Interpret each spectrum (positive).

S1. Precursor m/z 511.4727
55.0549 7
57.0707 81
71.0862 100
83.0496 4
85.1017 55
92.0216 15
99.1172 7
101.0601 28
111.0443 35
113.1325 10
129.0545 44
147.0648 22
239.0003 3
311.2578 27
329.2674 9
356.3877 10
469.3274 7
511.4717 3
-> Fragment formulas: 129.0545 C6H9O3+, 85.1017 C6H13+, 71.0862 C5H11+, 57.0707 C4H9+. Composition C32H63O4+; not identified further. Estimated probability 0.99. Elutes at 1168 s.

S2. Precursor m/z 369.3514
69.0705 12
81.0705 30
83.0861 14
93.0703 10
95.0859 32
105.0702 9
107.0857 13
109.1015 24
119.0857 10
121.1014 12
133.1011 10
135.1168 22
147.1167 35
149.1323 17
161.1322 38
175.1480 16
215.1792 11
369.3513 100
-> Assigned ions: 161.1322 C12H17+, 147.1167 C11H15+, 95.0859 C7H11+. Composition C27H45+; not identified further. Likely class: Steroids and steroid derivatives. Estimated probability 1.00. Elutes at 1163 s.
Ranked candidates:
  Cholestan-3-One, CC(C)CCCC(C)C1CCC2C3CCC4CC(=O)CCC4(C)C3CCC12C as [M+H-H2O]+, p=0.18
  5-beta-cholestan-3-beta,6-beta-diol, CC(C)CCCC(C)C1CCC2C3CC(O)C4CC(O)CCC4(C)C3CCC12C as [M+H-2H2O]+, p=0.07
  5beta-cholestane-3alpha,7alpha-diol, CC(C)CCCC(C)C1CCC2C3C(O)CC4CC(O)CCC4(C)C3CCC12C as [M+H-2H2O]+, p=0.06
  5alpha-Hydroxycholesterol, CC(C)CCCC(C)C1CCC2C3CCC4(O)CC(O)CCC4(C)C3CCC12C as [M+H-2H2O]+, p=0.06
  CC(C)CCCC(C)C1CCC2C3CCC4CC(O)CC(O)C4(C)C3CCC12C as [M+H-2H2O]+, p=0.05
  not listed, p=0.58

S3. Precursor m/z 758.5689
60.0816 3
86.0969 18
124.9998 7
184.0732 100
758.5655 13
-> Fragment formulas: 184.0732 C5H15NO4P+, 124.9998 C2H6O4P+, 86.0969 C5H12N+. phosphatidylcholine; PC 34:2; C42H80NO8P; [M+H]+. Elutes at 1164 s.

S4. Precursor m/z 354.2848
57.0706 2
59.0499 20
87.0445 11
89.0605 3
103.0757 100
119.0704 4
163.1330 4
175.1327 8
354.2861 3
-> Fragments: 175.1327 C9H19O3+, 163.1330 C8H19O3+, 103.0757 C5H11O2+, 87.0445 C4H7O2+, 59.0499 C3H7O+. Likely formula C17H36O6 ([M+NH4]+, ion C17H40NO6+). Likely class: Organooxygen compounds. Estimated probability 0.95. Elutes at 1169 s.
Ranked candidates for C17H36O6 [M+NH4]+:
  CCCCOCCOCCOCOCCOCCOCCCC, p=0.42
  not listed, p=0.58

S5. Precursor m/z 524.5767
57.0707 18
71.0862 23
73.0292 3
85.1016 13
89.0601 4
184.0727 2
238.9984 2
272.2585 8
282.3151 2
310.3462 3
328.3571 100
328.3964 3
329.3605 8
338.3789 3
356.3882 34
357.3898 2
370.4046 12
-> Peaks explained: 328.3571 C21H46NO+, 71.0862 C5H11+, 57.0707 C4H9+. Composition C35H74NO+; not identified further. Estimated probability 0.94. Elutes at 1164 s.

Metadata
Source: Homo sapiens
MS platform: Q-Exactive MS
Study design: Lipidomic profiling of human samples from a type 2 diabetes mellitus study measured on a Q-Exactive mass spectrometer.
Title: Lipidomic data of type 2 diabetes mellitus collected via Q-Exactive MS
